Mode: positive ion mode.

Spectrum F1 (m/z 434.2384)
55.0547; 10.5 <C4H7+>
81.0700; 24.0 <C6H9+>
83.0856; 26.0 <C6H11+>
93.0700; 12.2 <C7H9+>
95.0856; 21.3 <C7H11+>
97.1013; 10.4 <C7H13+>
107.0856; 15.2 <C8H11+>
109.0650; 10.8 <C7H9O+>
109.1013; 14.7 <C8H13+>
111.0806; 14.8 <C7H11O+>
112.0758; 19.0
123.0445; 10.7 <C7H7O2+>
123.0807; 41.6 <C8H11O+>
124.0396; 14.4
125.0964; 21.9 <C8H13O+>
137.0602; 12.3 <C8H9O2+>
157.0861; 13.2 <C8H13O3+>
175.0967; 15.3 <C8H15O4+>
187.0968; 10.2 <C9H15O4+>
189.1125; 11.4 <C9H17O4+>
213.1124; 100.0 <C11H17O4+>
214.1158; 12.7
227.1278; 23.1 <C12H19O4+>
231.1229; 19.3 <C11H19O5+>
245.1384; 17.7 <C12H21O5+>
399.2010; 31.1 <C20H31O8+>
415.3401; 60.9
416.3431; 17.9
Call: Ion C20H36NO9+, likely [M+NH4]+ of C20H32O9; structure open. Retention 3.7 min.

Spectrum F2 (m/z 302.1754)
67.0545; 2.9 <C5H7+>
69.0702; 5.0 <C5H9+>
81.0701; 6.5 <C6H9+>
84.0809; 3.5 <C5H10N+>
86.0965; 18.9 <C5H12N+>
93.0699; 4.2 <C7H9+>
95.0856; 8.1 <C7H11+>
97.1013; 4.8 <C7H13+>
101.0599; 4.0 <C5H9O2+>
109.1014; 4.3 <C8H13+>
112.0759; 21.9 <C6H10NO+>
121.1015; 2.8 <C9H13+>
123.0443; 28.9 <C7H7O2+>
138.0917; 3.5 <C8H12NO+>
139.0758; 7.6 <C8H11O2+>
149.0598; 2.8 <C9H9O2+>
153.0912; 3.8 <C9H13O2+>
179.1308; 11.0 <C11H17NO+•>
180.1395; 2.9
189.0915; 3.0 <C12H13O2+>
201.1644; 4.3 <C15H21+>
207.1384; 5.5 <C13H19O2+>
217.0857; 3.2 <C13H13O3+>
219.1745; 3.3 <C15H23O+>
225.1485; 10.9 <C13H21O3+>
237.1851; 7.1
265.1802; 3.2
302.1751; 100.0 <precursor>
Call: Ion C18H24NO3+, likely [M+H]+ of C18H23NO3; structure open. Retention 4.0 min.
Chance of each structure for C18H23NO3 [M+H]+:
  0.22 O=C(C=CC=CCCc1ccc(O)c(O)c1)N1CCCCC1 (in silico)
  0.78 other

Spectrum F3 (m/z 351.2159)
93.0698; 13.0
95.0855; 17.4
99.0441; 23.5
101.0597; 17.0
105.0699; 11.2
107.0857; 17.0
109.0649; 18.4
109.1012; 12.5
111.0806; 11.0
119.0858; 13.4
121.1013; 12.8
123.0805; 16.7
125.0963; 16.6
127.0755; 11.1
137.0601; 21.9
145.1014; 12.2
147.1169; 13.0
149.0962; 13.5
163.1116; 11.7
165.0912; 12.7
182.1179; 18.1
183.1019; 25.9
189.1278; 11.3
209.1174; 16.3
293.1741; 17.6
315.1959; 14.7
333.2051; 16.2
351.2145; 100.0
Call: No confident match or formula. Retention 3.7 min.

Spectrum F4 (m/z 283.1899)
67.0546; 44.7 <C5H7+>
69.0702; 38.9 <C5H9+>
81.0700; 95.8 <C6H9+>
83.0856; 39.8 <C6H11+>
89.0598; 89.2
93.0699; 38.2 <C7H9+>
95.0856; 100.0 <C7H11+>
97.1013; 27.6 <C7H13+>
99.0440; 57.7 <C5H7O2+>
107.0857; 31.0 <C8H11+>
109.1013; 72.2 <C8H13+>
119.0857; 55.5 <C9H11+>
121.1014; 61.4 <C9H13+>
123.0807; 43.5 <C8H11O+>
125.0964; 32.7 <C8H13O+>
133.1014; 30.0 <C10H13+>
135.1170; 35.5 <C10H15+>
137.0965; 42.9 <C9H13O+>
139.0756; 61.5 <C8H11O2+>
139.1121; 28.2 <C9H15O+>
153.0910; 40.2 <C9H13O2+>
201.1644; 45.5 <C15H21+>
205.1228; 29.4 <C13H17O2+>
207.1020; 76.9
247.1690; 44.2 <C16H23O2+>
265.1438; 36.3
265.1802; 40.9 <C16H25O3+>
283.1903; 28.1 <precursor>
Call: Ion formula C16H27O4+; adduct and structure open. Retention 4.0 min.

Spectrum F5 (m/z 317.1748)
55.0548; 4.7 <C4H7+>
67.0546; 6.0 <C5H7+>
69.0702; 11.8 <C5H9+>
81.0701; 12.6 <C6H9+>
83.0857; 9.9 <C6H11+>
95.0856; 8.9 <C7H11+>
97.1012; 10.2 <C7H13+>
105.0699; 5.0 <C8H9+>
107.0856; 5.9 <C8H11+>
109.1014; 10.4 <C8H13+>
111.1170; 5.9 <C8H15+>
119.0859; 6.4 <C9H11+>
121.1014; 4.9 <C9H13+>
125.0963; 5.4 <C8H13O+>
133.0651; 13.2 <C9H9O+>
133.1016; 5.3 <C10H13+>
135.0807; 5.4 <C9H11O+>
139.1121; 6.6 <C9H15O+>
147.1171; 4.8 <C11H15+>
151.0756; 7.4 <C9H11O2+>
161.0599; 6.4 <C10H9O2+>
162.0678; 5.1
179.0705; 83.2 <C10H11O3+>
180.0738; 10.5
219.1016; 21.6 <C13H15O3+>
263.2369; 5.1
299.1642; 8.5 <C19H23O3+>
317.1747; 100.0 <precursor>
Call: Ion formula C19H25O4+; adduct and structure open. Retention 4.6 min.

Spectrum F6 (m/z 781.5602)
95.0855; 10.1 <C7H11+>
107.0857; 6.5 <C8H11+>
109.1013; 7.1 <C8H13+>
119.0858; 7.9 <C9H11+>
126.0529; 14.1
135.1174; 7.5 <C10H15+>
145.1015; 38.2 <C11H13+>
147.1171; 8.9 <C11H15+>
149.1323; 9.9 <C11H17+>
163.1482; 9.8 <C12H19+>
199.1487; 7.1 <C15H19+>
213.1638; 7.3 <C16H21+>
215.1800; 10.4 <C16H23+>
227.1432; 6.4 <C16H19O+>
245.1536; 8.0 <C16H21O2+>
290.2457; 14.4
309.2578; 100.0 <C23H33+>
310.2611; 12.8
327.2685; 10.2 <C23H35O+>
335.3026; 9.7
337.2525; 16.7 <C24H33O+>
355.2637; 66.7 <C24H35O2+>
356.2669; 18.7
373.2737; 99.1 <C24H37O3+>
374.2776; 26.3
391.2846; 27.7 <C24H39O4+>
392.2891; 6.6
393.3085; 62.5
Call: Ion formula C48H77O8+; adduct and structure open. Class: Steroids and steroid derivatives. Retention 4.7 min.

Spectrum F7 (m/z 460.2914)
55.0547; 16.1 <C4H7+>
59.0496; 100.0 <C3H7O+>
71.0495; 21.6 <C4H7O+>
81.0701; 28.5 <C6H9+>
83.0493; 36.7 <C5H7O+>
85.0649; 23.2 <C5H9O+>
93.0700; 19.4 <C7H9+>
95.0491; 15.7 <C6H7O+>
95.0855; 34.7 <C7H11+>
99.0441; 33.9 <C5H7O2+>
101.0598; 16.1 <C5H9O2+>
107.0856; 40.3 <C8H11+>
109.0651; 23.9 <C7H9O+>
109.1013; 19.5 <C8H13+>
111.0806; 18.5 <C7H11O+>
119.0858; 18.5 <C9H11+>
121.0650; 20.1 <C8H9O+>
121.1014; 20.0 <C9H13+>
123.0807; 25.3 <C8H11O+>
125.0963; 40.3 <C8H13O+>
133.1014; 19.2 <C10H13+>
135.0807; 18.8 <C9H11O+>
137.0964; 17.8 <C9H13O+>
143.1069; 22.5 <C8H15O2+>
149.0963; 21.3 <C10H13O+>
163.1115; 16.0 <C11H15O+>
165.0913; 16.2 <C10H13O2+>
227.1276; 16.2 <C12H19O4+>
Call: Ion C23H42NO8+, likely [M+NH4]+ of C23H38O8; structure open. Retention 4.0 min.

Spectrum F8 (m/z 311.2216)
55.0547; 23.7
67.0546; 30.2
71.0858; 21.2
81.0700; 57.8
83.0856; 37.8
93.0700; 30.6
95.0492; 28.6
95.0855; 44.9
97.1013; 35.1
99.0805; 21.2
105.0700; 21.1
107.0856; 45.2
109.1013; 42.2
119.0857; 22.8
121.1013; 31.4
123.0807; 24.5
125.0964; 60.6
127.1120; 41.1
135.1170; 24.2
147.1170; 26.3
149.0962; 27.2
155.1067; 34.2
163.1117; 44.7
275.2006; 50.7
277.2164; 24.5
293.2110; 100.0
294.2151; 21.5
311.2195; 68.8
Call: Unknown. Retention 4.1 min.

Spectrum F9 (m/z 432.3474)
71.0494; 3.6 <C4H7O+>
81.0700; 7.9 <C6H9+>
83.0856; 3.6 <C6H11+>
85.0648; 3.8 <C5H9O+>
93.0699; 5.0 <C7H9+>
95.0855; 8.3 <C7H11+>
97.1013; 4.4 <C7H13+>
99.0441; 12.0 <C5H7O2+>
107.0856; 7.0 <C8H11+>
109.0649; 3.7 <C7H9O+>
109.1014; 4.6 <C8H13+>
121.1014; 5.3 <C9H13+>
123.0805; 4.2 <C8H11O+>
125.0964; 8.2 <C8H13O+>
133.1013; 3.9 <C10H13+>
140.1073; 16.5 <C8H14NO+>
146.0272; 8.8
161.1326; 3.7 <C12H17+>
162.1277; 29.8 <C11H16N+>
163.1118; 3.9 <C11H15O+>
189.1124; 4.7
227.1277; 11.2
273.2210; 3.9 <C19H29O+>
396.3261; 5.4 <C27H42NO+>
399.2012; 3.7
414.3366; 37.9 <C27H44NO2+>
415.3401; 11.4
432.3471; 100.0 <precursor>
Call: Ion C27H46NO3+, likely [M+H]+ of C27H45NO3; structure open. Class: Steroids and steroid derivatives. Retention 3.7 min.

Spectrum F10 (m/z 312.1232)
81.0700; 6.3 <C6H9+>
83.0492; 7.0 <C5H7O+>
93.0700; 6.3 <C7H9+>
95.0855; 6.2 <C7H11+>
99.0441; 5.4 <C5H7O2+>
107.0492; 100.0 <C7H7O+>
107.0856; 7.0 <C8H11+>
108.0525; 6.4
109.1013; 4.3 <C8H13+>
118.0652; 6.1 <C8H8N+>
119.0859; 4.3 <C9H11+>
121.1014; 5.5 <C9H13+>
123.0806; 5.1 <C8H11O+>
125.0600; 5.1 <C7H9O2+>
125.0963; 7.2 <C8H13O+>
127.1120; 4.9
130.0654; 7.2 <C9H8N+>
133.1015; 4.7 <C10H13+>
145.0498; 4.6 <C6H9O4+>
146.0602; 6.7 <C9H8NO+>
149.0598; 14.7 <C9H9O2+>
160.0757; 21.4 <C10H10NO+>
188.0709; 24.6 <C11H10NO2+>
206.0814; 61.5 <C11H12NO3+>
207.0850; 8.1
209.1175; 4.2
275.2003; 4.2
312.1229; 5.3 <precursor>
Call: Ion C18H18NO4+, likely [M+H]+ of C18H17NO4; structure open. Retention 3.7 min.

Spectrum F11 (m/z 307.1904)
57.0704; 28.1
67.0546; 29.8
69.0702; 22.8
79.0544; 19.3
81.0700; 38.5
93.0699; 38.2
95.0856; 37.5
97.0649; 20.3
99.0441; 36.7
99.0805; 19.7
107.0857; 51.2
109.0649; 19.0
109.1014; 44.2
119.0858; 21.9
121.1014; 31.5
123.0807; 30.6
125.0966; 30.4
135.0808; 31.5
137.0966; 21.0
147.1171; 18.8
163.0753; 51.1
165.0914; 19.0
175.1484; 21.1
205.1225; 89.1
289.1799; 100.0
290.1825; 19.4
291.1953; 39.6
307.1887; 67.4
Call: No annotation. Retention 4.4 min.

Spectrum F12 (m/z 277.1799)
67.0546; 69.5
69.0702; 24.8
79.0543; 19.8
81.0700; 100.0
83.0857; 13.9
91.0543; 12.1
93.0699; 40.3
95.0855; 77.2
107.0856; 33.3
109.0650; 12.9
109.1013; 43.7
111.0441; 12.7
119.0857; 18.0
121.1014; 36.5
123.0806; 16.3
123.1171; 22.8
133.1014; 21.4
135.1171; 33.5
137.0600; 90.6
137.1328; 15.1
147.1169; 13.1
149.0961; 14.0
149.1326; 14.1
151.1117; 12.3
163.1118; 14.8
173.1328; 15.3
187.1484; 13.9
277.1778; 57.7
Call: Not annotated. Retention 4.4 min.

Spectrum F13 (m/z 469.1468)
69.0703; 17.9 <C5H9+>
81.0699; 54.1 <C6H9+>
83.0856; 17.8 <C6H11+>
85.0650; 19.5 <C5H9O+>
93.0700; 36.9 <C7H9+>
95.0855; 70.8 <C7H11+>
97.0651; 18.4 <C6H9O+>
99.0443; 21.8 <C5H7O2+>
99.0805; 25.8 <C6H11O+>
105.0699; 18.7 <C8H9+>
107.0854; 39.4 <C8H11+>
109.1016; 42.6 <C8H13+>
113.0599; 34.3 <C6H9O2+>
119.0857; 44.7 <C9H11+>
121.1015; 31.9 <C9H13+>
125.0965; 23.0 <C8H13O+>
133.1017; 30.1 <C10H13+>
135.0810; 23.6 <C9H11O+>
135.1173; 30.1 <C10H15+>
137.1331; 22.3 <C10H17+>
145.1014; 34.2 <C11H13+>
147.0810; 20.2 <C10H11O+>
147.1171; 33.7 <C11H15+>
149.0964; 17.4 <C10H13O+>
159.1169; 20.8 <C12H15+>
165.0913; 18.3 <C10H13O2+>
197.1540; 64.3
469.1469; 100.0 <precursor>
Call: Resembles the [M+Na]+ spectrum of syringaresinol (COc1cc(C2OCC3C(c4cc(OC)c(O)c(OC)c4)OCC23)cc(OC)c1O, m/z 441.1520); the precursor differs by +CO. Ion C23H26NaO9+, neutral C23H26O9. The scaffold is a hypothesis. Retention 4.3 min.

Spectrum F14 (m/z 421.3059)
67.0546; 21.1 <C5H7+>
69.0702; 25.3 <C5H9+>
72.0811; 24.7 <C4H10N+>
81.0701; 40.9 <C6H9+>
85.0650; 20.6 <C5H9O+>
93.0699; 18.6 <C7H9+>
95.0856; 38.9 <C7H11+>
105.0700; 17.5 <C8H9+>
107.0856; 32.3 <C8H11+>
109.1014; 21.3 <C8H13+>
114.0916; 80.5 <C6H12NO+>
121.1014; 20.5 <C9H13+>
123.1169; 18.2 <C9H15+>
125.0964; 18.0 <C8H13O+>
131.1185; 38.8 <C6H15N2O+>
135.0806; 16.9 <C9H11O+>
135.1173; 16.5 <C10H15+>
147.0809; 23.5 <C10H11O+>
151.0758; 18.0 <C9H11O2+>
161.0962; 19.4 <C11H13O+>
175.0757; 26.0 <C11H11O2+>
201.1645; 16.1 <C15H21+>
273.1851; 22.1 <C18H25O2+>
344.2583; 20.6 <C22H34NO2+>
367.2997; 26.4
385.3088; 20.9
403.2959; 100.0 <C24H39N2O3+>
404.2992; 33.2
Call: Ion C24H41N2O4+, likely [M+H]+ of C24H40N2O4; structure open. Retention 4.5 min.

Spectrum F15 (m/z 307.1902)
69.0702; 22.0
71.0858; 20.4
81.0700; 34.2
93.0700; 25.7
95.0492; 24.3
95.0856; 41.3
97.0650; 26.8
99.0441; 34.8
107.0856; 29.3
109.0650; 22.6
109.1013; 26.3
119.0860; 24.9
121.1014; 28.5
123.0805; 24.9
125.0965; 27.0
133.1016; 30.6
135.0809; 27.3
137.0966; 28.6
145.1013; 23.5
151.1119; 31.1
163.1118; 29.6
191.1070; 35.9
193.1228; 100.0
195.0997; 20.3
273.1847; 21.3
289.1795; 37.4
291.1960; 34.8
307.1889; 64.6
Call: No confident match or formula. Retention 4.2 min.

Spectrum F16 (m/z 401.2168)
55.0548; 35.1 <C4H7+>
59.0496; 18.7 <C3H7O+>
69.0702; 16.0 <C5H9+>
71.0494; 18.4 <C4H7O+>
79.0544; 14.6 <C6H7+>
81.0701; 22.1 <C6H9+>
83.0857; 100.0 <C6H11+>
93.0699; 20.0 <C7H9+>
95.0856; 30.0 <C7H11+>
97.1013; 58.3 <C7H13+>
99.0442; 30.6 <C5H7O2+>
107.0857; 31.9 <C8H11+>
109.0651; 18.4 <C7H9O+>
109.1014; 16.4 <C8H13+>
111.0806; 45.4 <C7H11O+>
119.0858; 15.1 <C9H11+>
121.1014; 16.5 <C9H13+>
125.0964; 82.9 <C8H13O+>
139.0759; 14.0 <C8H11O2+>
157.0860; 23.6 <C8H13O3+>
165.0910; 14.5 <C10H13O2+>
171.1015; 17.8 <C9H15O3+>
175.0967; 28.4 <C8H15O4+>
189.1126; 32.7 <C9H17O4+>
200.1287; 44.4
213.1123; 32.5 <C11H17O4+>
227.1278; 33.4 <C12H19O4+>
401.2170; 31.0 <precursor>
Call: Best ion formula, uncertain: C20H33O8+. Another ion of the same compound would help confirm this. Retention 3.9 min.

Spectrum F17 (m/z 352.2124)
179.0705; 22.4 <C10H11O3+>
219.1016; 9.9 <C13H15O3+>
299.1645; 3.1
317.1748; 100.0 <C19H25O4+>
318.1781; 22.8
352.2176; 6.9
Call: Ion C19H30NO5+, likely [M+NH4]+ of C19H26O5; structure open. Retention 4.6 min.

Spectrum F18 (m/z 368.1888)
67.0546; 24.5 <C5H7+>
79.0544; 21.3 <C6H7+>
81.0701; 18.5 <C6H9+>
91.0542; 17.1 <C7H7+>
93.0700; 32.3 <C7H9+>
95.0856; 28.0 <C7H11+>
99.0441; 19.7 <C5H7O2+>
105.0700; 19.0 <C8H9+>
107.0856; 30.3 <C8H11+>
109.0649; 14.3 <C7H9O+>
109.1013; 21.9 <C8H13+>
116.0708; 25.7 <C5H10NO2+>
117.0701; 14.7 <C9H9+>
119.0856; 24.6 <C9H11+>
121.1014; 20.2 <C9H13+>
123.0806; 20.5 <C8H11O+>
132.0117; 82.9 <C4H6NO2S+>
133.1015; 18.3 <C10H13+>
135.1170; 17.4 <C10H15+>
145.1014; 18.7 <C11H13+>
163.1117; 14.8 <C11H15O+>
167.1068; 16.0 <C10H15O2+>
181.1224; 14.6 <C11H17O2+>
308.1681; 32.2 <C17H26NO2S+>
322.1835; 24.6 <C18H28NO2S+>
333.1700; 18.4
351.1805; 13.2
368.1892; 100.0 <precursor>
Call: Ion C19H30NO4S+, likely [M+H]+ of C19H29NO4S; structure open. Retention 4.1 min.

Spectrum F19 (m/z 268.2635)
55.0548; 5.2 <C4H7+>
57.0703; 17.0 <C4H9+>
60.0448; 6.7 <C2H6NO+>
67.0545; 8.4 <C5H7+>
69.0702; 17.7 <C5H9+>
71.0495; 5.6 <C4H7O+>
71.0858; 17.0 <C5H11+>
79.0544; 5.8 <C6H7+>
81.0701; 17.5 <C6H9+>
83.0857; 25.0 <C6H11+>
85.1012; 6.3 <C6H13+>
93.0699; 7.7 <C7H9+>
95.0856; 15.3 <C7H11+>
97.1012; 11.1 <C7H13+>
107.0855; 7.3 <C8H11+>
109.1013; 10.5 <C8H13+>
111.0807; 7.0 <C7H11O+>
119.0858; 5.9 <C9H11+>
121.1014; 7.5 <C9H13+>
123.1170; 10.0 <C9H15+>
135.0809; 5.9
135.1169; 6.3 <C10H15+>
139.1484; 7.9 <C10H19+>
141.1278; 8.1 <C9H17O+>
226.2528; 9.1 <C15H32N+>
233.1901; 5.3
251.2008; 14.7
268.2636; 100.0 <precursor>
Call: Ion formula C17H34NO+; adduct and structure open. Retention 4.7 min.

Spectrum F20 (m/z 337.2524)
81.0700; 13.3 <C6H9+>
93.0699; 9.8 <C7H9+>
95.0856; 13.2 <C7H11+>
105.0701; 9.1 <C8H9+>
107.0856; 14.0 <C8H11+>
109.1013; 11.2 <C8H13+>
119.0857; 9.5 <C9H11+>
121.1014; 7.1 <C9H13+>
131.0858; 11.4 <C10H11+>
133.1014; 8.7 <C10H13+>
143.0857; 10.6 <C11H11+>
145.1014; 12.7 <C11H13+>
147.1170; 6.4 <C11H15+>
159.1171; 11.5 <C12H15+>
171.1170; 9.8 <C13H15+>
183.1173; 8.9 <C14H15+>
199.1484; 9.8 <C15H19+>
209.1328; 21.4 <C16H17+>
211.1484; 8.1 <C16H19+>
223.1483; 8.4 <C17H19+>
225.1637; 7.2 <C17H21+>
227.1432; 15.4 <C16H19O+>
237.1634; 9.6 <C18H21+>
255.1741; 15.5 <C18H23O+>
309.2577; 18.3 <C23H33+>
319.2419; 38.9 <C24H31+>
320.2457; 6.9
337.2528; 100.0 <precursor>
Call: Ion formula C24H33O+; adduct and structure open. Retention 4.7 min.

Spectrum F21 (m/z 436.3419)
69.0702; 25.1 <C5H9+>
81.0700; 32.7 <C6H9+>
93.0699; 26.8 <C7H9+>
95.0855; 40.2 <C7H11+>
105.0699; 17.5 <C8H9+>
107.0856; 26.4 <C8H11+>
109.1013; 27.1 <C8H13+>
119.0858; 23.6 <C9H11+>
121.1014; 27.6 <C9H13+>
125.0964; 17.7 <C8H13O+>
133.1016; 35.5 <C10H13+>
135.1172; 20.1 <C10H15+>
145.1015; 56.6 <C11H13+>
147.1171; 21.2 <C11H15+>
149.1329; 30.8 <C11H17+>
159.1169; 21.3 <C12H15+>
161.1325; 19.9 <C12H17+>
175.1118; 16.9 <C12H15O+>
180.1021; 31.0 <C10H14NO2+>
201.1645; 22.1 <C15H21+>
309.2579; 100.0 <C23H33+>
310.2609; 25.9
337.2529; 27.5 <C24H33O+>
355.2633; 76.9 <C24H35O2+>
356.2664; 21.9
373.2738; 82.3 <C24H37O3+>
391.2847; 25.5 <C24H39O4+>
436.3427; 36.4 <precursor>
Call: Ion formula C26H46NO4+; adduct and structure open. Class: Steroids and steroid derivatives. Retention 4.7 min.

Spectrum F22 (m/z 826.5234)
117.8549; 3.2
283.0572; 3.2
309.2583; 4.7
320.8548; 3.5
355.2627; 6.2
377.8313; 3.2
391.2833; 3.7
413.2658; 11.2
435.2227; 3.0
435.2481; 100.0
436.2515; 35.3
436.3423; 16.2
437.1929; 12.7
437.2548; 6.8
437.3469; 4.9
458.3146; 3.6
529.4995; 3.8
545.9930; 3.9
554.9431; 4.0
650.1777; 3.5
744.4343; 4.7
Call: No annotation. Retention 4.7 min.

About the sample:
Sample origin: Homo sapiens
Mass spectrometer: Q Exactive
Study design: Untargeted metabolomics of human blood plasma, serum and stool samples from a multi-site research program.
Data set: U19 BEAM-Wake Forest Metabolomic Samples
